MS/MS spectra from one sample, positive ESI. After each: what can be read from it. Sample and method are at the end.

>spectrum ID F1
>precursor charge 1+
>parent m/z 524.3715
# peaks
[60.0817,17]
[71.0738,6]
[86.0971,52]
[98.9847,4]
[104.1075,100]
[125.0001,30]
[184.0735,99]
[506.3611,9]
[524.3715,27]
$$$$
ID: [M+H]+ of LPC 18:0, C26H54NO7P (rule-based lipid annotation). Collision energy 27.5.
Peak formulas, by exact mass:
  524.3715 precursor
  506.3611 C26H53NO6P+
  184.0735 C5H15NO4P+
  125.0001 C2H6O4P+
  104.1075 C5H14NO+
  98.9847 H4O4P+
  86.0971 C5H12N+
  60.0817 C3H10N+

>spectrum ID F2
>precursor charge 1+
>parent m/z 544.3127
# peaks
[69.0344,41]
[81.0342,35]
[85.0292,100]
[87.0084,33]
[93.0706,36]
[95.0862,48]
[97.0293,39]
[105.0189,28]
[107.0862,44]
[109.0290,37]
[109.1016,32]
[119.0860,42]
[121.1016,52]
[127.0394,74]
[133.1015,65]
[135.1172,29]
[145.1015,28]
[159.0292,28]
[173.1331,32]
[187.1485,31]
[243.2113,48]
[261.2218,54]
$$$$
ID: Ion C27H46NO10+, likely [M+NH4]+ of C27H42O10; structure open. Collision energy 27.5.
Peak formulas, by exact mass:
  261.2218 C18H29O+
  243.2113 C18H27+
  187.1485 C14H19+
  173.1331 C13H17+
  159.0292 C6H7O5+
  145.1015 C11H13+
  135.1172 C10H15+
  133.1015 C10H13+
  127.0394 C6H7O3+
  121.1016 C9H13+
  119.0860 C9H11+
  109.1016 C8H13+
  109.0290 C6H5O2+
  107.0862 C8H11+
  105.0189 C3H5O4+
  97.0293 C5H5O2+
  95.0862 C7H11+
  93.0706 C7H9+
  87.0084 C3H3O3+
  85.0292 C4H5O2+
  81.0342 C5H5O+
  69.0344 C4H5O+

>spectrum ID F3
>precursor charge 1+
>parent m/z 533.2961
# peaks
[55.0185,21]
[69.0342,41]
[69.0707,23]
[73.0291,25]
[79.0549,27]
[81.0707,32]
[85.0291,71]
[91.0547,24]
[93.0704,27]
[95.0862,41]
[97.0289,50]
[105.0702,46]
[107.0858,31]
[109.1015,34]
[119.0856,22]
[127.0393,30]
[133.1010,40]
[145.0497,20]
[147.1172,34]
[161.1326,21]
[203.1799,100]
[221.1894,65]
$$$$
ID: Ion formula C26H45O11+; adduct and structure open. Collision energy 27.5.
Peak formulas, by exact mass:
  203.1799 C15H23+
  161.1326 C12H17+
  147.1172 C11H15+
  145.0497 C6H9O4+
  133.1010 C10H13+
  127.0393 C6H7O3+
  119.0856 C9H11+
  109.1015 C8H13+
  107.0858 C8H11+
  105.0702 C8H9+
  97.0289 C5H5O2+
  95.0862 C7H11+
  93.0704 C7H9+
  91.0547 C7H7+
  85.0291 C4H5O2+
  81.0707 C6H9+
  79.0549 C6H7+
  73.0291 C3H5O2+
  69.0707 C5H9+
  69.0342 C4H5O+
  55.0185 C3H3O+

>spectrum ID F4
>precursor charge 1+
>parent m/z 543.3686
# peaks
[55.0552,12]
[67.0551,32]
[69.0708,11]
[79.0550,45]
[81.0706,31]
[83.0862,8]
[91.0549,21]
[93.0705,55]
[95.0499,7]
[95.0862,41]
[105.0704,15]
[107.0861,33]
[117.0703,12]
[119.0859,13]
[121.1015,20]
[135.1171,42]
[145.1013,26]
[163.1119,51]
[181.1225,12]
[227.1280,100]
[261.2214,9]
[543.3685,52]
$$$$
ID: Ion formula C33H51O6+; adduct and structure open. Collision energy 27.5.
Peak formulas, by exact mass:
  543.3685 precursor
  261.2214 C18H29O+
  227.1280 C12H19O4+
  181.1225 C11H17O2+
  163.1119 C11H15O+
  145.1013 C11H13+
  135.1171 C10H15+
  121.1015 C9H13+
  119.0859 C9H11+
  117.0703 C9H9+
  107.0861 C8H11+
  105.0704 C8H9+
  95.0862 C7H11+
  95.0499 C6H7O+
  93.0705 C7H9+
  91.0549 C7H7+
  83.0862 C6H11+
  81.0706 C6H9+
  79.0550 C6H7+
  69.0708 C5H9+
  67.0551 C5H7+
  55.0552 C4H7+

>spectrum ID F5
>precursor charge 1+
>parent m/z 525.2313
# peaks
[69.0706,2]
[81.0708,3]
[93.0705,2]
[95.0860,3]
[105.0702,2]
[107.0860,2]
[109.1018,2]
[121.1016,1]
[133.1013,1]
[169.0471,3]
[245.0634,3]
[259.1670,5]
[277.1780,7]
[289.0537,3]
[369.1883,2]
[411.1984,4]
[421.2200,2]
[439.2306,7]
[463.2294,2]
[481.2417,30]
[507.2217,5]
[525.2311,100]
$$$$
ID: Ion C24H38NaO11+, likely [M+Na]+ of C24H38O11; structure open. Collision energy 27.5.
Peak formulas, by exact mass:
  525.2311 precursor
  507.2217 C24H36NaO10+
  481.2417 C23H38NaO9+
  439.2306 C21H36NaO8+
  421.2200 C21H34NaO7+
  369.1883 C17H30NaO7+
  289.0537 C9H14NaO9+
  277.1780 C15H26NaO3+
  259.1670 C15H24NaO2+
  245.0634 C8H14NaO7+
  169.0471 C6H10NaO4+
  133.1013 C10H13+
  121.1016 C9H13+
  109.1018 C8H13+
  107.0860 C8H11+
  105.0702 C8H9+
  95.0860 C7H11+
  93.0705 C7H9+
  81.0708 C6H9+
  69.0706 C5H9+

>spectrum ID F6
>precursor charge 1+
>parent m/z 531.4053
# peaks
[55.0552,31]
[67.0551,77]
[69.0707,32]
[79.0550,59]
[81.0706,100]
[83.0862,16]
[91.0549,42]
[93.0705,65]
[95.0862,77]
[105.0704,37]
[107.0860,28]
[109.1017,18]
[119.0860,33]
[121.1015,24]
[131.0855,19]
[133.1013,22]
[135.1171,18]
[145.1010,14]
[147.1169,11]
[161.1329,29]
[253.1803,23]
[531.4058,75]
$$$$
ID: Ion formula C33H55O5+; adduct and structure open. Collision energy 27.5.
Peak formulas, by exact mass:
  531.4058 precursor
  253.1803 C15H25O3+
  161.1329 C12H17+
  147.1169 C11H15+
  145.1010 C11H13+
  135.1171 C10H15+
  133.1013 C10H13+
  131.0855 C10H11+
  121.1015 C9H13+
  119.0860 C9H11+
  109.1017 C8H13+
  107.0860 C8H11+
  105.0704 C8H9+
  95.0862 C7H11+
  93.0705 C7H9+
  91.0549 C7H7+
  83.0862 C6H11+
  81.0706 C6H9+
  79.0550 C6H7+
  69.0707 C5H9+
  67.0551 C5H7+
  55.0552 C4H7+

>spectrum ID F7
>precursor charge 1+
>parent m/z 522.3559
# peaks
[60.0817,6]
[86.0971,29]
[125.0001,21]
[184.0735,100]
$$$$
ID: Level 3: LPC 18:1 | C26H52NO7P | [M+H]+. Collision energy 27.5.
Peak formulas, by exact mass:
  184.0735 C5H15NO4P+
  125.0001 C2H6O4P+
  86.0971 C5H12N+
  60.0817 C3H10N+

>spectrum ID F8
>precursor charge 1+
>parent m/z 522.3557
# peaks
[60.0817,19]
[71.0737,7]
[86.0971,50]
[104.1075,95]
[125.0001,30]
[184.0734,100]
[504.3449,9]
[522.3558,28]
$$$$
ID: Fragments are those of a lysophosphatidylcholine. Mass fits LPC 18:1, C26H52NO7P, as [M+H]+. Collision energy 27.5.
Peak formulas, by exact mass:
  522.3558 precursor
  504.3449 C26H51NO6P+
  184.0734 C5H15NO4P+
  125.0001 C2H6O4P+
  104.1075 C5H14NO+
  86.0971 C5H12N+
  60.0817 C3H10N+

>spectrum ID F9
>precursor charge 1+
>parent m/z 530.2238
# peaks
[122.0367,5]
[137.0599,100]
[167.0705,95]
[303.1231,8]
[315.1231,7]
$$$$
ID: Ion C24H36NO12+, likely [M+NH4]+ of C24H32O12; structure open. Collision energy 27.5.
Peak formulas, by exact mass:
  303.1231 C17H19O5+
  167.0705 C9H11O3+
  137.0599 C8H9O2+

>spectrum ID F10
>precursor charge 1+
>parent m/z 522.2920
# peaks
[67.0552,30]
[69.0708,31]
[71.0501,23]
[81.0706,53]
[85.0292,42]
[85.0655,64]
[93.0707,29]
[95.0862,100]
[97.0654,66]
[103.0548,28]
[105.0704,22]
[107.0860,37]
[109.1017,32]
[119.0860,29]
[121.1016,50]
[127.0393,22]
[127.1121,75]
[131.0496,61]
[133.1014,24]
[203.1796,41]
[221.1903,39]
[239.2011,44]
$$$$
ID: Ion C24H44NO11+, likely [M+NH4]+ of C24H40O11; structure open. Collision energy 27.5.
Peak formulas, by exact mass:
  239.2011 C15H27O2+
  221.1903 C15H25O+
  203.1796 C15H23+
  133.1014 C10H13+
  131.0496 C9H7O+
  127.1121 C8H15O+
  127.0393 C6H7O3+
  121.1016 C9H13+
  119.0860 C9H11+
  109.1017 C8H13+
  107.0860 C8H11+
  105.0704 C8H9+
  103.0548 C8H7+
  97.0654 C6H9O+
  95.0862 C7H11+
  93.0707 C7H9+
  85.0655 C5H9O+
  85.0292 C4H5O2+
  81.0706 C6H9+
  71.0501 C4H7O+
  69.0708 C5H9+
  67.0552 C5H7+

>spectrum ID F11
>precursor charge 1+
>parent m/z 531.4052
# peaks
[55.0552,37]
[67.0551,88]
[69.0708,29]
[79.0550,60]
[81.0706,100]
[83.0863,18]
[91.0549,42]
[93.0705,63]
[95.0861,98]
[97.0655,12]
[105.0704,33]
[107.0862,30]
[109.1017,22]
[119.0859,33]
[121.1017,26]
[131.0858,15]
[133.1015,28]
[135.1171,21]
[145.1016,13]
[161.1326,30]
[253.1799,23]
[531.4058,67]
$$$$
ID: Ion formula C33H55O5+; adduct and structure open. Collision energy 27.5.
Peak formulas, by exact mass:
  531.4058 precursor
  253.1799 C15H25O3+
  161.1326 C12H17+
  145.1016 C11H13+
  135.1171 C10H15+
  133.1015 C10H13+
  131.0858 C10H11+
  121.1017 C9H13+
  119.0859 C9H11+
  109.1017 C8H13+
  107.0862 C8H11+
  105.0704 C8H9+
  97.0655 C6H9O+
  95.0861 C7H11+
  93.0705 C7H9+
  91.0549 C7H7+
  83.0863 C6H11+
  81.0706 C6H9+
  79.0550 C6H7+
  69.0708 C5H9+
  67.0551 C5H7+
  55.0552 C4H7+

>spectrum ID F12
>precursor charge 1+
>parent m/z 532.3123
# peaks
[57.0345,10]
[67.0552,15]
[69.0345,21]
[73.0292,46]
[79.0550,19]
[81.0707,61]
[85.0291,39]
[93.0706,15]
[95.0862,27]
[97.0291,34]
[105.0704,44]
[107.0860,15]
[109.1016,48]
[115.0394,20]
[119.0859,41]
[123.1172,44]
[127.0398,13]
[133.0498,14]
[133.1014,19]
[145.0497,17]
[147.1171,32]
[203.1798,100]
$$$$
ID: Ion C26H46NO10+, likely [M+NH4]+ of C26H42O10; structure open. Collision energy 27.5.
Peak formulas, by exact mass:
  203.1798 C15H23+
  147.1171 C11H15+
  145.0497 C6H9O4+
  133.1014 C10H13+
  133.0498 C5H9O4+
  127.0398 C6H7O3+
  123.1172 C9H15+
  119.0859 C9H11+
  115.0394 C5H7O3+
  109.1016 C8H13+
  107.0860 C8H11+
  105.0704 C8H9+
  97.0291 C5H5O2+
  95.0862 C7H11+
  93.0706 C7H9+
  85.0291 C4H5O2+
  81.0707 C6H9+
  79.0550 C6H7+
  73.0292 C3H5O2+
  69.0345 C4H5O+
  67.0552 C5H7+
  57.0345 C3H5O+

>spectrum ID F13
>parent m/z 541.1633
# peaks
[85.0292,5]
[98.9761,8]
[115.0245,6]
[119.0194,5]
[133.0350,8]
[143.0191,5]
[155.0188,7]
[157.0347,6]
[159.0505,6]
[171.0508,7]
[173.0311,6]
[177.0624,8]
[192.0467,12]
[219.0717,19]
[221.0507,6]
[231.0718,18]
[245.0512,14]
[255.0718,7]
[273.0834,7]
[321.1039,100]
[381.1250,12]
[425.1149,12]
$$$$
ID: No confident match or formula. Collision energy 27.5.

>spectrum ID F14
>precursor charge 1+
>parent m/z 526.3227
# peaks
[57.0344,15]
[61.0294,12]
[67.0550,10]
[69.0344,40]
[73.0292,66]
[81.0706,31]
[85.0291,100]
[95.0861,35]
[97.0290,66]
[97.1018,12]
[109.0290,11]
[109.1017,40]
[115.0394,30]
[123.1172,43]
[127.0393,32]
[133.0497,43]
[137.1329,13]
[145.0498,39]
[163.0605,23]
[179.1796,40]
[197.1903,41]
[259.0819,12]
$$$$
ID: Ion formula C24H48NO11+; adduct and structure open. Collision energy 27.5.
Peak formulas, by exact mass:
  259.0819 C11H15O7+
  197.1903 C13H25O+
  179.1796 C13H23+
  163.0605 C6H11O5+
  145.0498 C6H9O4+
  137.1329 C10H17+
  133.0497 C5H9O4+
  127.0393 C6H7O3+
  123.1172 C9H15+
  115.0394 C5H7O3+
  109.1017 C8H13+
  109.0290 C6H5O2+
  97.1018 C7H13+
  97.0290 C5H5O2+
  95.0861 C7H11+
  85.0291 C4H5O2+
  81.0706 C6H9+
  73.0292 C3H5O2+
  69.0344 C4H5O+
  67.0550 C5H7+
  61.0294 C2H5O2+
  57.0344 C3H5O+

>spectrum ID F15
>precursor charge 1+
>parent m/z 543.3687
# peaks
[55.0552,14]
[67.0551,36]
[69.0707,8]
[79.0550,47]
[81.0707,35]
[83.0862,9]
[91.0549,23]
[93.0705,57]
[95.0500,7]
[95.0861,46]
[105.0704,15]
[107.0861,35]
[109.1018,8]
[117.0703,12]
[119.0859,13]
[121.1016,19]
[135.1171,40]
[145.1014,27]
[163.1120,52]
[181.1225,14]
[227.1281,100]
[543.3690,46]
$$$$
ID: Ion formula C33H51O6+; adduct and structure open. Collision energy 27.5.
Peak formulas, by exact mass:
  543.3690 precursor
  227.1281 C12H19O4+
  181.1225 C11H17O2+
  163.1120 C11H15O+
  145.1014 C11H13+
  135.1171 C10H15+
  121.1016 C9H13+
  119.0859 C9H11+
  117.0703 C9H9+
  109.1018 C8H13+
  107.0861 C8H11+
  105.0704 C8H9+
  95.0861 C7H11+
  95.0500 C6H7O+
  93.0705 C7H9+
  91.0549 C7H7+
  83.0862 C6H11+
  81.0707 C6H9+
  79.0550 C6H7+
  69.0707 C5H9+
  67.0551 C5H7+
  55.0552 C4H7+

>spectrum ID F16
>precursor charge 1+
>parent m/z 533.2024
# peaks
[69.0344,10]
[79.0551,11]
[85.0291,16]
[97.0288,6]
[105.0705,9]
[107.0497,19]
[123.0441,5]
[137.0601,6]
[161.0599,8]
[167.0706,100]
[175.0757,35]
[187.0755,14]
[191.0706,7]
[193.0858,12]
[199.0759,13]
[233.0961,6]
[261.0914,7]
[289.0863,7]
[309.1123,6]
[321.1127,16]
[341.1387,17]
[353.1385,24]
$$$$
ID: Ion formula C27H33O11+; adduct and structure open. Collision energy 27.5.
Peak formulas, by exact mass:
  353.1385 C21H21O5+
  341.1387 C20H21O5+
  321.1127 C20H17O4+
  309.1123 C19H17O4+
  289.0863 C19H13O3+
  261.0914 C18H13O2+
  233.0961 C17H13O+
  199.0759 C13H11O2+
  193.0858 C11H13O3+
  191.0706 C11H11O3+
  187.0755 C12H11O2+
  175.0757 C11H11O2+
  167.0706 C9H11O3+
  161.0599 C10H9O2+
  137.0601 C8H9O2+
  123.0441 C7H7O2+
  107.0497 C7H7O+
  105.0705 C8H9+
  97.0288 C5H5O2+
  85.0291 C4H5O2+
  79.0551 C6H7+
  69.0344 C4H5O+

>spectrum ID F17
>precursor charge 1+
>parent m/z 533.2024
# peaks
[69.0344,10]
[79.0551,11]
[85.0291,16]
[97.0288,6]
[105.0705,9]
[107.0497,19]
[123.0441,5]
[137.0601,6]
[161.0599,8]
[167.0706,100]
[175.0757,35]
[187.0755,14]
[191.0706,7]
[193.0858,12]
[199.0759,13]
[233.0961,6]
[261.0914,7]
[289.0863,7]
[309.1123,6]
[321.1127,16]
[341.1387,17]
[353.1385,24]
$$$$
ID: Ion formula C27H33O11+; adduct and structure open. Collision energy 27.5.
Peak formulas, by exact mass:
  353.1385 C21H21O5+
  341.1387 C20H21O5+
  321.1127 C20H17O4+
  309.1123 C19H17O4+
  289.0863 C19H13O3+
  261.0914 C18H13O2+
  233.0961 C17H13O+
  199.0759 C13H11O2+
  193.0858 C11H13O3+
  191.0706 C11H11O3+
  187.0755 C12H11O2+
  175.0757 C11H11O2+
  167.0706 C9H11O3+
  161.0599 C10H9O2+
  137.0601 C8H9O2+
  123.0441 C7H7O2+
  107.0497 C7H7O+
  105.0705 C8H9+
  97.0288 C5H5O2+
  85.0291 C4H5O2+
  79.0551 C6H7+
  69.0344 C4H5O+

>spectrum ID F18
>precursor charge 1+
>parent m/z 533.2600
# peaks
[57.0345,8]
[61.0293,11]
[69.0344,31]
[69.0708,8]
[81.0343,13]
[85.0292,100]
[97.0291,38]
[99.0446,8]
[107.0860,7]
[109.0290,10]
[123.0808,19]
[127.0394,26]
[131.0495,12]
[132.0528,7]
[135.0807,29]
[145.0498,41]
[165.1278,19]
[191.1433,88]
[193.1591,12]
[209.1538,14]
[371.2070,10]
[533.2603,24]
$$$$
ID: Ion formula C25H41O12+; adduct and structure open. Collision energy 27.5.
Peak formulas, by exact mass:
  533.2603 precursor
  371.2070 C19H31O7+
  209.1538 C13H21O2+
  193.1591 C13H21O+
  191.1433 C13H19O+
  165.1278 C11H17O+
  145.0498 C6H9O4+
  135.0807 C9H11O+
  131.0495 C9H7O+
  127.0394 C6H7O3+
  123.0808 C8H11O+
  109.0290 C6H5O2+
  107.0860 C8H11+
  99.0446 C5H7O2+
  97.0291 C5H5O2+
  85.0292 C4H5O2+
  81.0343 C5H5O+
  69.0708 C5H9+
  69.0344 C4H5O+
  61.0293 C2H5O2+
  57.0345 C3H5O+

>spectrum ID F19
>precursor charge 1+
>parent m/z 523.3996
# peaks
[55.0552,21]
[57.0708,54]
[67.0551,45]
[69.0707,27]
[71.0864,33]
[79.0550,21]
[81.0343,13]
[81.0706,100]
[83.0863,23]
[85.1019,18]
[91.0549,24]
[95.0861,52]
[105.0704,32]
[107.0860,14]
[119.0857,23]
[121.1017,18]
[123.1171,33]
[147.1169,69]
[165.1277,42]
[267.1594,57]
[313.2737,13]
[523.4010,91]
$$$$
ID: Formula C31H54O6 ([M+H]+), rings plus double bonds: 5. No structure assigned. Collision energy 27.5.
Peak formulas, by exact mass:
  523.4010 precursor
  313.2737 C19H37O3+
  267.1594 C15H23O4+
  165.1277 C11H17O+
  147.1169 C11H15+
  123.1171 C9H15+
  121.1017 C9H13+
  119.0857 C9H11+
  107.0860 C8H11+
  105.0704 C8H9+
  95.0861 C7H11+
  91.0549 C7H7+
  85.1019 C6H13+
  83.0863 C6H11+
  81.0706 C6H9+
  81.0343 C5H5O+
  79.0550 C6H7+
  71.0864 C5H11+
  69.0707 C5H9+
  67.0551 C5H7+
  57.0708 C4H9+
  55.0552 C4H7+

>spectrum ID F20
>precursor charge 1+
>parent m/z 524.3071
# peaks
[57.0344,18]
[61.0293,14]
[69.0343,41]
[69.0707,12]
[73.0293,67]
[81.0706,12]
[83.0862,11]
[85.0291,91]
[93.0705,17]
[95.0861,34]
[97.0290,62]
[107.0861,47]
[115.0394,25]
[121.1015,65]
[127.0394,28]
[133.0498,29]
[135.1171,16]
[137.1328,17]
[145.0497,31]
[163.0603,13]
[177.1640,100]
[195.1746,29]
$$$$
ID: Ion C24H46NO11+, likely [M+NH4]+ of C24H42O11; structure open. Class: Prenol lipids. Collision energy 27.5.
Peak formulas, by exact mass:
  195.1746 C13H23O+
  177.1640 C13H21+
  163.0603 C6H11O5+
  145.0497 C6H9O4+
  137.1328 C10H17+
  135.1171 C10H15+
  133.0498 C5H9O4+
  127.0394 C6H7O3+
  121.1015 C9H13+
  115.0394 C5H7O3+
  107.0861 C8H11+
  97.0290 C5H5O2+
  95.0861 C7H11+
  93.0705 C7H9+
  85.0291 C4H5O2+
  83.0862 C6H11+
  81.0706 C6H9+
  73.0293 C3H5O2+
  69.0707 C5H9+
  69.0343 C4H5O+
  61.0293 C2H5O2+
  57.0344 C3H5O+

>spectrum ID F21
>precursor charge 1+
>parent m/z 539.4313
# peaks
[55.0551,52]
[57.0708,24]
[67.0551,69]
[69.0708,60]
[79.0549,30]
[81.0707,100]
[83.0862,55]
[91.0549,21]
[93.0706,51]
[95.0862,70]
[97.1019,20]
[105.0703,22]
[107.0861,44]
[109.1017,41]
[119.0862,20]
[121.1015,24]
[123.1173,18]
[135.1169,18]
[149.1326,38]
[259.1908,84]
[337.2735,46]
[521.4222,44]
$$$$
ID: C32H59O6+ fits the precursor and fragments; [M+H]+ of C32H58O6. Structure not assigned. Collision energy 27.5.
Peak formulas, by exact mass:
  521.4222 C32H57O5+
  337.2735 C21H37O3+
  259.1908 C14H27O4+
  149.1326 C11H17+
  135.1169 C10H15+
  123.1173 C9H15+
  121.1015 C9H13+
  119.0862 C9H11+
  109.1017 C8H13+
  107.0861 C8H11+
  105.0703 C8H9+
  97.1019 C7H13+
  95.0862 C7H11+
  93.0706 C7H9+
  91.0549 C7H7+
  83.0862 C6H11+
  81.0707 C6H9+
  79.0549 C6H7+
  69.0708 C5H9+
  67.0551 C5H7+
  57.0708 C4H9+
  55.0551 C4H7+

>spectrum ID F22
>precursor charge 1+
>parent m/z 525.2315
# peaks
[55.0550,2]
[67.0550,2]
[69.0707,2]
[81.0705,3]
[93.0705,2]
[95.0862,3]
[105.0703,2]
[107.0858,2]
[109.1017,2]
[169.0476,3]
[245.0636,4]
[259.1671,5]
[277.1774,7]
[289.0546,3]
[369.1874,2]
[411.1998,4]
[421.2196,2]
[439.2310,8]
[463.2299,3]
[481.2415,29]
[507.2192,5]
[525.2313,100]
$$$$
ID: Ion C24H38NaO11+, likely [M+Na]+ of C24H38O11; structure open. Collision energy 27.5.
Peak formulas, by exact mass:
  525.2313 precursor
  481.2415 C23H38NaO9+
  463.2299 C23H36NaO8+
  439.2310 C21H36NaO8+
  421.2196 C21H34NaO7+
  411.1998 C19H32NaO8+
  289.0546 C9H14NaO9+
  277.1774 C15H26NaO3+
  259.1671 C15H24NaO2+
  245.0636 C8H14NaO7+
  169.0476 C6H10NaO4+
  109.1017 C8H13+
  107.0858 C8H11+
  105.0703 C8H9+
  95.0862 C7H11+
  93.0705 C7H9+
  81.0705 C6H9+
  69.0707 C5H9+
  67.0550 C5H7+
  55.0550 C4H7+

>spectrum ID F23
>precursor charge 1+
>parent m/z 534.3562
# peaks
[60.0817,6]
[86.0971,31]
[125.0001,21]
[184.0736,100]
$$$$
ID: [M+H]+ of LPC 19:2, C27H52NO7P (rule-based lipid annotation). Collision energy 27.5.
Peak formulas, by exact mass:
  184.0736 C5H15NO4P+
  125.0001 C2H6O4P+
  86.0971 C5H12N+
  60.0817 C3H10N+

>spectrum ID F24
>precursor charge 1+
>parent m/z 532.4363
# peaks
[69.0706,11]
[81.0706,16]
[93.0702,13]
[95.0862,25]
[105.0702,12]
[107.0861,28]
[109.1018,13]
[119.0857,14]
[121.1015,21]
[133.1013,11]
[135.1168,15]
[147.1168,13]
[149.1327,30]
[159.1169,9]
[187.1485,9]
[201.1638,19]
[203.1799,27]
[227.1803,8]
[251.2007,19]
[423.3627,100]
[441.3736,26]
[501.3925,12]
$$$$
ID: Ion formula C33H58NO4+; adduct and structure open. Collision energy 27.5.
Peak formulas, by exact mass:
  441.3736 C30H49O2+
  423.3627 C30H47O+
  251.2007 C16H27O2+
  227.1803 C17H23+
  203.1799 C15H23+
  201.1638 C15H21+
  187.1485 C14H19+
  159.1169 C12H15+
  149.1327 C11H17+
  147.1168 C11H15+
  135.1168 C10H15+
  133.1013 C10H13+
  121.1015 C9H13+
  119.0857 C9H11+
  109.1018 C8H13+
  107.0861 C8H11+
  105.0702 C8H9+
  95.0862 C7H11+
  93.0702 C7H9+
  81.0706 C6H9+
  69.0706 C5H9+

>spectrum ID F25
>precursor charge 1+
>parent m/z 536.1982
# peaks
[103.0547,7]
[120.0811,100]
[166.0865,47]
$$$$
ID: The ion is best explained as C22H34NO14+. Collision energy 27.5.
Peak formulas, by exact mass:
  166.0865 C9H12NO2+
  103.0547 C8H7+

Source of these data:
Study organism: Euonymus alatus
MS platform: Q Exactive
Study: Reference metabolome of Euonymus alatus, several tissues, redundant spectra removed
